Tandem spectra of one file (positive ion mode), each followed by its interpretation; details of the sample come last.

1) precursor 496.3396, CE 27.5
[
60.0816 : 189 C3H10N+,
71.0737 : 75,
86.0970 : 519 C5H12N+,
98.9846 : 43 H4O4P+,
104.1073 : 1000 C5H14NO+,
124.9999 : 315 C2H6O4P+,
184.0732 : 955 C5H15NO4P+,
478.3289 : 72 C24H49NO6P+ (H2O lost),
496.3391 : 219 C24H51NO7P+ (precursor)
]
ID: Level 3: LPC 16:0 | C24H50NO7P | [M+H]+.

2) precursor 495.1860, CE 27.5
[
67.0550 : 103 C5H7+,
69.0341 : 50 C4H5O+,
85.0289 : 63 C4H5O2+,
95.0495 : 146 C6H7O+,
109.0651 : 54 C7H9O+,
121.0651 : 41 C8H9O+,
123.0442 : 810 C7H7O2+,
123.0803 : 75 C8H11O+,
131.0854 : 48 C10H11+,
137.0596 : 904 C8H9O2+,
159.0803 : 91 C11H11O+,
163.0387 : 77 C9H7O3+,
168.0929 : 62,
183.1166 : 92 C14H15+,
187.0752 : 94 C12H11O2+,
196.0877 : 67,
201.1271 : 261 C14H17O+,
211.1115 : 255 C15H15O+,
229.1221 : 1000 C15H17O2+,
247.1327 : 898 C15H19O3+,
495.1813 : 40 C24H31O11+ (precursor)
]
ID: Best formula C24H30O11 as [M+H]+; not identified further.

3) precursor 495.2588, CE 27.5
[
55.0551 : 172 C4H7+,
81.0705 : 142 C6H9+,
83.0498 : 385 C5H7O+,
91.0548 : 169 C7H7+,
93.0704 : 95 C7H9+,
105.0702 : 325 C8H9+,
107.0859 : 112 C8H11+,
117.0700 : 149 C9H9+,
119.0858 : 138 C9H11+,
128.0620 : 112 C10H8+•,
129.0700 : 139 C10H9+,
131.0856 : 195 C10H11+,
133.1011 : 99 C10H13+,
142.0778 : 112 C11H10+•,
143.0855 : 493 C11H11+,
145.1012 : 957 C11H13+,
149.0959 : 137 C10H13O+,
155.0855 : 169 C12H11+,
157.1011 : 250 C12H13+,
159.1171 : 93 C12H15+,
161.0960 : 277 C11H13O+,
171.1167 : 118 C13H15+,
173.0962 : 438 C12H13O+,
185.1324 : 303 C14H17+,
195.1167 : 174 C15H15+,
203.1431 : 282 C14H19O+,
213.1273 : 462 C15H17O+,
231.1379 : 1000 C15H19O2+
]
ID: Ion formula C26H39O9+; adduct and structure open. Likely class: Prenol lipids.

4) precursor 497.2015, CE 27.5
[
69.0342 : 162 C4H5O+,
81.0341 : 183 C5H5O+,
81.0706 : 115 C6H9+,
85.0290 : 300 C4H5O2+,
87.0083 : 107 C3H3O3+,
91.0547 : 80 C7H7+,
93.0704 : 66 C7H9+,
95.0498 : 75 C6H7O+,
95.0860 : 78 C7H11+,
97.0289 : 92 C5H5O2+,
105.0187 : 69 C3H5O4+,
105.0703 : 120 C8H9+,
107.0860 : 101 C8H11+,
109.0288 : 173 C6H5O2+,
119.0856 : 96 C9H11+,
127.0391 : 250 C6H7O3+,
135.0806 : 132 C9H11O+,
143.0854 : 71 C11H11+,
145.0493 : 71 C6H9O4+,
145.1011 : 70 C11H13+,
147.0802 : 66 C10H11O+,
159.0288 : 88 C6H7O5+,
175.0753 : 205 C11H11O2+,
185.1326 : 74 C14H17+,
203.1431 : 189 C14H19O+,
213.1276 : 110 C15H17O+,
231.1378 : 1000 C15H19O2+,
249.1483 : 126 C15H21O3+
]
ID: Ion formula C24H33O11+; adduct and structure open.

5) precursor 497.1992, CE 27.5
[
249.1460 : 52 C13H22NaO3+,
277.1405 : 29 C14H22NaO4+,
289.0538 : 23 C9H14NaO9+,
411.1985 : 166 C19H32NaO8+ (C3H2O3 lost),
453.2092 : 426 C21H34NaO9+ (CO2 lost),
454.2117 : 22,
497.1990 : 1000 C22H34NaO11+ (precursor)
]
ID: C22H34NaO11+; most likely C22H34O11 as [M+Na]+. No structure assigned.

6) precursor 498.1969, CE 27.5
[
85.0290 : 67 C4H5O2+,
140.0468 : 52,
171.0653 : 42 C8H11O4+,
181.0495 : 1000 C9H9O4+,
199.0601 : 44 C9H11O5+,
325.0908 : 41,
343.1022 : 62 C15H19O9+
]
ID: C23H32NO11+; most likely C23H28O11 as [M+NH4]+. No structure assigned. Likely class: Tannins.
Ranked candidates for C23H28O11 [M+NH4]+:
COc1cc(C(=O)OCC2OC(Oc3cc(C)c(O)cc3C)C(O)C(O)C2O)cc(OC)c1O: 7%
COc1cc(C(=O)OCC2OC(OCCc3ccc(O)cc3)C(O)C(O)C2O)cc(OC)c1O: 3%
not listed: 90%

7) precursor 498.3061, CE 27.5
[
79.0549 : 257 C6H7+,
81.0705 : 219 C6H9+,
91.0548 : 725 C7H7+,
93.0704 : 327 C7H9+,
95.0496 : 229 C6H7O+,
105.0702 : 984 C8H9+,
107.0858 : 177 C8H11+,
115.0545 : 197,
117.0702 : 456 C9H9+,
119.0857 : 358 C9H11+,
128.0620 : 276,
129.0700 : 582 C10H9+,
130.0778 : 150,
131.0857 : 790 C10H11+,
133.1012 : 319 C10H13+,
143.0857 : 559 C11H11+,
145.1012 : 1000 C11H13+,
155.0853 : 260 C12H11+,
157.1012 : 275 C12H13+,
159.1169 : 199 C12H15+,
161.0959 : 297 C11H13O+,
171.1169 : 241 C13H15+,
173.0961 : 713 C12H13O+,
185.1329 : 245 C14H17+,
191.1064 : 219 C12H15O2+,
195.1168 : 170 C15H15+,
213.1271 : 255 C15H17O+,
231.1380 : 276
]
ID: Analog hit: Chagreslactone | COC12CC3C(C(C)C1=CC(=O)O2)C(O)C(OC(C)=O)C1C(C)(COC(C)=O)CCCC31C | [M+NH4]+ | delta +16.0313 | +CH4. Formula C26H40O8, [M+NH4]+. The scaffold is a hypothesis.

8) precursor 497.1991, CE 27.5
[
249.1460 : 63 C13H22NaO3+,
277.1404 : 30,
289.0517 : 28,
393.1884 : 20 C19H30NaO7+,
411.1986 : 163 C19H32NaO8+ (C3H2O3 lost),
453.2093 : 454 C21H34NaO9+ (CO2 lost),
454.2098 : 27,
497.1990 : 1000 C22H34NaO11+ (precursor)
]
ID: C22H34NaO11+; most likely C22H34O11 as [M+Na]+. No structure assigned.

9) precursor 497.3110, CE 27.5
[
55.0551 : 67 C4H7+,
67.0549 : 44 C5H7+,
69.0705 : 58 C5H9+,
69.9693 : 77,
81.0704 : 69 C6H9+,
91.0547 : 63 C7H7+,
93.0702 : 50 C7H9+,
95.0860 : 66 C7H11+,
101.0599 : 88 C5H9O2+,
105.0701 : 178 C8H9+,
107.0858 : 84 C8H11+,
117.0702 : 141 C9H9+,
119.0857 : 84 C9H11+,
130.0779 : 80,
131.0856 : 151 C10H11+,
133.1007 : 68 C10H13+,
145.1012 : 930 C11H13+,
159.1169 : 237 C12H15+,
161.1325 : 66 C12H17+,
173.1330 : 74 C13H17+,
201.1637 : 1000 C15H21+,
202.1665 : 51,
219.1746 : 44 C15H23O+
]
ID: Ion formula C27H45O8+; adduct and structure open. Likely class: Prenol lipids.

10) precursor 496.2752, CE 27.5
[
57.0344 : 98 C3H5O+,
67.0549 : 43 C5H7+,
69.0342 : 42 C4H5O+,
71.0499 : 640 C4H7O+,
75.0446 : 43 C3H7O2+,
81.0340 : 42 C5H5O+,
81.0705 : 47 C6H9+,
83.0499 : 127 C5H7O+,
85.0290 : 1000 C4H5O2+,
93.0703 : 63 C7H9+,
97.0286 : 41 C5H5O2+,
107.0858 : 67 C8H11+,
111.0444 : 71 C6H7O2+,
127.0391 : 59 C6H7O3+,
129.0547 : 419 C6H9O3+,
135.1169 : 111 C10H15+,
141.0659 : 60,
145.0495 : 63 C6H9O4+,
147.0651 : 222 C6H11O4+,
153.1272 : 148 C10H17O+,
164.0916 : 44 C6H14NO4+,
177.0549 : 68 C10H9O3+,
181.0495 : 571 C9H9O4+,
199.0605 : 41 C9H11O5+,
309.1167 : 51
]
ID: C22H42NO11+; most likely C22H38O11 as [M+NH4]+. No structure assigned.

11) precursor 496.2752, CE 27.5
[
57.0343 : 91 C3H5O+,
71.0499 : 692 C4H7O+,
83.0498 : 112 C5H7O+,
85.0290 : 1000 C4H5O2+,
93.0704 : 168 C7H9+,
95.0861 : 60 C7H11+,
107.0858 : 104 C8H11+,
109.1015 : 230 C8H13+,
111.0442 : 69 C6H7O2+,
129.0547 : 493 C6H9O3+,
135.1167 : 302 C10H15+,
147.0651 : 232 C6H11O4+,
153.1273 : 310 C10H17O+,
164.0916 : 87 C6H14NO4+,
224.0789 : 68,
251.0697 : 40 C16H11O3+,
252.0732 : 48,
281.1743 : 55,
297.1681 : 45,
309.1172 : 50
]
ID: C22H42NO11+; most likely C22H38O11 as [M+NH4]+. No structure assigned.

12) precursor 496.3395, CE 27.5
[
60.0816 : 68 C3H10N+,
86.0970 : 307 C5H12N+,
124.9999 : 199 C2H6O4P+,
184.0733 : 1000 C5H15NO4P+
]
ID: Lipid: LPC 16:0 (C24H50NO7P, [M+H]+). Branching and the place of the chain on the backbone are not determined.

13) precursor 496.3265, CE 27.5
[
55.0551 : 115 C4H7+,
67.0550 : 50 C5H7+,
69.0705 : 48 C5H9+,
79.0547 : 61 C6H7+,
81.0704 : 81 C6H9+,
83.0497 : 209 C5H7O+,
91.0548 : 111 C7H7+,
93.0704 : 87 C7H9+,
95.0859 : 104 C7H11+,
101.0602 : 53 C5H9O2+,
104.1074 : 68,
105.0702 : 249 C8H9+,
107.0858 : 92 C8H11+,
109.1014 : 50 C8H13+,
117.0699 : 171 C9H9+,
119.0856 : 122 C9H11+,
121.1013 : 54 C9H13+,
130.0775 : 51,
131.0857 : 155 C10H11+,
133.1011 : 66 C10H13+,
145.1011 : 819 C11H13+,
159.1168 : 300 C12H15+,
161.1324 : 66 C12H17+,
173.1327 : 55 C13H17+,
184.0740 : 73,
201.1637 : 1000 C15H21+,
219.1743 : 40 C15H23O+
]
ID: C27H46NO7+; most likely C27H42O7 as [M+NH4]+. No structure assigned. Likely class: Prenol lipids.

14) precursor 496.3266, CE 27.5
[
55.0551 : 127 C4H7+,
69.0706 : 42 C5H9+,
81.0705 : 55 C6H9+,
83.0498 : 351 C5H7O+,
83.0858 : 48 C6H11+,
91.0547 : 110 C7H7+,
93.0703 : 86 C7H9+,
95.0496 : 73 C6H7O+,
95.0859 : 68 C7H11+,
101.0602 : 58 C5H9O2+,
105.0703 : 299 C8H9+,
107.0858 : 112 C8H11+,
109.1009 : 41 C8H13+,
117.0700 : 89 C9H9+,
119.0858 : 198 C9H11+,
130.0779 : 80,
131.0859 : 156 C10H11+,
133.1013 : 102 C10H13+,
144.0929 : 65,
145.1011 : 1000 C11H13+,
159.1169 : 415 C12H15+,
161.1323 : 175 C12H17+,
173.1337 : 57 C13H17+,
201.1637 : 823 C15H21+,
219.1737 : 216 C15H23O+
]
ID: C27H46NO7+; most likely C27H42O7 as [M+NH4]+. No structure assigned. Likely class: Prenol lipids.

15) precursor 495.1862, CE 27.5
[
85.0290 : 75 C4H5O2+,
105.0702 : 45 C8H9+,
127.0391 : 47 C6H7O3+,
155.0856 : 83 C12H11+,
168.0932 : 92,
181.0647 : 61 C13H9O+,
183.1167 : 160 C14H15+,
187.0750 : 72 C12H11O2+,
193.1014 : 80 C15H13+,
196.0883 : 89,
211.1117 : 183 C15H15O+,
229.1223 : 1000 C15H17O2+,
247.1327 : 118 C15H19O3+
]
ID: Ion formula C24H31O11+; adduct and structure open.

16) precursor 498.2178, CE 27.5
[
57.0343 : 210 C3H5O+,
61.0290 : 94 C2H5O2+,
69.0343 : 537 C4H5O+,
73.0291 : 311 C3H5O2+,
81.0342 : 362 C5H5O+,
83.0498 : 87 C5H7O+,
85.0290 : 1000 C4H5O2+,
87.0082 : 468 C3H3O3+,
97.0289 : 547 C5H5O2+,
99.0444 : 148 C5H7O2+,
103.0396 : 144 C4H7O3+,
105.0186 : 601 C3H5O4+,
105.0337 : 195 C7H5O+,
109.0287 : 351 C6H5O2+,
115.0391 : 96 C5H7O3+,
125.0234 : 105 C6H5O3+,
127.0390 : 831 C6H7O3+,
145.0494 : 241 C6H9O4+,
159.0281 : 120 C6H7O5+,
189.0390 : 195 C7H9O6+,
209.1174 : 92 C12H17O3+,
213.0393 : 110 C9H9O6+,
223.0601 : 95 C11H11O5+,
231.0496 : 196 C9H11O7+,
241.0703 : 144 C11H13O6+,
249.0606 : 86 C9H13O8+,
273.0600 : 180 C11H13O8+,
295.1166 : 166
]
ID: C20H36NO13+; most likely C20H32O13 as [M+NH4]+. No structure assigned.

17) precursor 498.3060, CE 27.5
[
79.0549 : 275 C6H7+,
81.0705 : 532 C6H9+,
83.0497 : 476 C5H7O+,
91.0547 : 301 C7H7+,
93.0704 : 285 C7H9+,
95.0495 : 415 C6H7O+,
95.0859 : 153 C7H11+,
97.0653 : 162 C6H9O+,
105.0702 : 766 C8H9+,
107.0857 : 143 C8H11+,
109.0650 : 146 C7H9O+,
117.0702 : 281 C9H9+,
119.0857 : 270 C9H11+,
121.1013 : 148 C9H13+,
129.0699 : 274 C10H9+,
131.0856 : 363 C10H11+,
143.0856 : 409 C11H11+,
145.1011 : 1000 C11H13+,
157.1011 : 229 C12H13+,
159.1169 : 143 C12H15+,
173.0960 : 475,
185.1323 : 253 C14H17+,
187.1116 : 152,
191.1066 : 395 C12H15O2+,
203.1431 : 158,
231.1379 : 225 C15H19O2+,
249.1482 : 151,
280.1908 : 143
]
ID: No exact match. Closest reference: [(2E,6Z,10Z)-7,11-bis(acetyloxymethyl)-3,15-dimethylhexadeca-2,6,10,14-tetraenyl] acetate, CC(=O)OCC=C(C)CCC=C(CCC=C(CCC=C(C)C)COC(C)=O)COC(C)=O ([M+NH4]+ 466.3163), shifted by +31.9898 (+O2). So [M+NH4]+ of C26H40O8. The link is tentative.

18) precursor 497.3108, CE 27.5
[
67.0550 : 53 C5H7+,
69.0706 : 61 C5H9+,
81.0704 : 58 C6H9+,
83.0498 : 44 C5H7O+,
91.0547 : 116 C7H7+,
93.0704 : 85 C7H9+,
95.0861 : 65 C7H11+,
101.0601 : 128 C5H9O2+,
105.0702 : 201 C8H9+,
107.0858 : 84 C8H11+,
117.0702 : 132 C9H9+,
119.0707 : 63 C5H11O3+,
119.0857 : 115 C9H11+,
130.0780 : 66,
131.0856 : 148 C10H11+,
133.1012 : 72 C10H13+,
143.0850 : 46 C11H11+,
145.1011 : 1000 C11H13+,
159.1169 : 285 C12H15+,
161.1324 : 72 C12H17+,
173.1323 : 46 C13H17+,
201.1636 : 995 C15H21+,
202.1674 : 40,
219.1750 : 44 C15H23O+
]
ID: Ion formula C27H45O8+; adduct and structure open. Likely class: Prenol lipids.

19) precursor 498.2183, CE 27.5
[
53.0395 : 167 C4H5+,
55.0187 : 50 C3H3O+,
69.0343 : 184 C4H5O+,
71.0498 : 69 C4H7O+,
73.0291 : 59 C3H5O2+,
81.0342 : 367 C5H5O+,
85.0290 : 487 C4H5O2+,
87.0083 : 223 C3H3O3+,
97.0289 : 314 C5H5O2+,
99.0446 : 250 C5H7O2+,
103.0394 : 73 C4H7O3+,
105.0187 : 249 C3H5O4+,
109.0287 : 804 C6H5O2+,
127.0391 : 1000 C6H7O3+,
129.0184 : 58 C5H5O4+,
145.0497 : 225 C6H9O4+,
147.0289 : 62 C5H7O5+,
159.0286 : 136 C6H7O5+,
163.0599 : 73 C6H11O5+,
213.0391 : 191 C9H9O6+,
231.0498 : 323 C9H11O7+,
249.0603 : 79 C9H13O8+,
273.0602 : 69 C11H13O8+,
291.0707 : 92 C11H15O9+,
357.0816 : 58,
375.0916 : 113,
393.1024 : 71,
454.2111 : 48
]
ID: C20H36NO13+; most likely C20H32O13 as [M+NH4]+. No structure assigned.

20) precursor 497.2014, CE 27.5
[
69.0342 : 160 C4H5O+,
81.0341 : 155 C5H5O+,
81.0706 : 115 C6H9+,
85.0290 : 278 C4H5O2+,
87.0082 : 118 C3H3O3+,
91.0547 : 69 C7H7+,
93.0703 : 55 C7H9+,
95.0497 : 96 C6H7O+,
95.0860 : 69 C7H11+,
97.0290 : 82 C5H5O2+,
105.0186 : 65 C3H5O4+,
105.0703 : 96 C8H9+,
107.0859 : 86 C8H11+,
109.0287 : 133 C6H5O2+,
109.0652 : 67 C7H9O+,
119.0857 : 96 C9H11+,
127.0390 : 222 C6H7O3+,
135.0804 : 113 C9H11O+,
143.0854 : 64 C11H11+,
145.1013 : 64 C11H13+,
147.0805 : 58 C10H11O+,
159.0287 : 94 C6H7O5+,
175.0753 : 222 C11H11O2+,
185.1324 : 90 C14H17+,
203.1431 : 158 C14H19O+,
213.1272 : 121 C15H17O+,
231.1378 : 1000 C15H19O2+,
249.1487 : 127 C15H21O3+
]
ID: Ion formula C24H33O11+; adduct and structure open.

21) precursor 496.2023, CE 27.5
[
53.0395 : 183 C4H5+,
69.0342 : 171 C4H5O+,
69.0706 : 133 C5H9+,
73.0291 : 60 C3H5O2+,
81.0341 : 365 C5H5O+,
85.0290 : 477 C4H5O2+,
87.0083 : 237 C3H3O3+,
97.0289 : 400 C5H5O2+,
99.0446 : 250 C5H7O2+,
103.0395 : 125 C4H7O3+,
105.0185 : 210 C3H5O4+,
109.0288 : 721 C6H5O2+,
127.0390 : 1000 C6H7O3+,
145.0493 : 269 C6H9O4+,
159.0289 : 123 C6H7O5+,
163.0391 : 98 C9H7O3+,
163.0601 : 113 C6H11O5+,
213.0388 : 211 C9H9O6+,
223.0746 : 69,
224.0793 : 68,
231.0497 : 418 C9H11O7+,
249.0609 : 134 C9H13O8+,
252.0733 : 57,
291.0710 : 144 C11H15O9+,
357.0812 : 82,
375.0930 : 108,
393.1025 : 185 C15H21O12+,
453.2086 : 101
]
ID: C20H34NO13+; most likely C20H30O13 as [M+NH4]+. No structure assigned.

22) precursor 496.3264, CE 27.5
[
79.0550 : 171 C6H7+,
81.0706 : 256 C6H9+,
83.0499 : 164 C5H7O+,
91.0546 : 290 C7H7+,
93.0703 : 259 C7H9+,
95.0496 : 677 C6H7O+,
95.0859 : 258 C7H11+,
105.0703 : 1000 C8H9+,
107.0858 : 395 C8H11+,
109.0650 : 205 C7H9O+,
119.0857 : 676 C9H11+,
121.1017 : 171 C9H13+,
131.0856 : 333 C10H11+,
133.1010 : 277 C10H13+,
142.0773 : 204,
145.1010 : 474 C11H13+,
147.1166 : 769 C11H15+,
149.0960 : 143 C10H13O+,
157.1012 : 455 C12H13+,
159.1168 : 382 C12H15+,
161.0964 : 160 C11H13O+,
173.1326 : 161 C13H17+,
175.1116 : 858 C12H15O+,
187.1480 : 326,
189.1271 : 719 C13H17O+,
193.1225 : 331,
215.1428 : 271 C15H19O+,
233.1536 : 335
]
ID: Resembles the [M+NH4]+ spectrum of [(2E,6Z,10Z)-7,11-bis(acetyloxymethyl)-3,15-dimethylhexadeca-2,6,10,14-tetraenyl] acetate (CC(=O)OCC=C(C)CCC=C(CCC=C(CCC=C(C)C)COC(C)=O)COC(C)=O, m/z 466.3163); the precursor differs by +CH2O. Formula C27H42O7, [M+NH4]+. The formula is firmer than the structure.
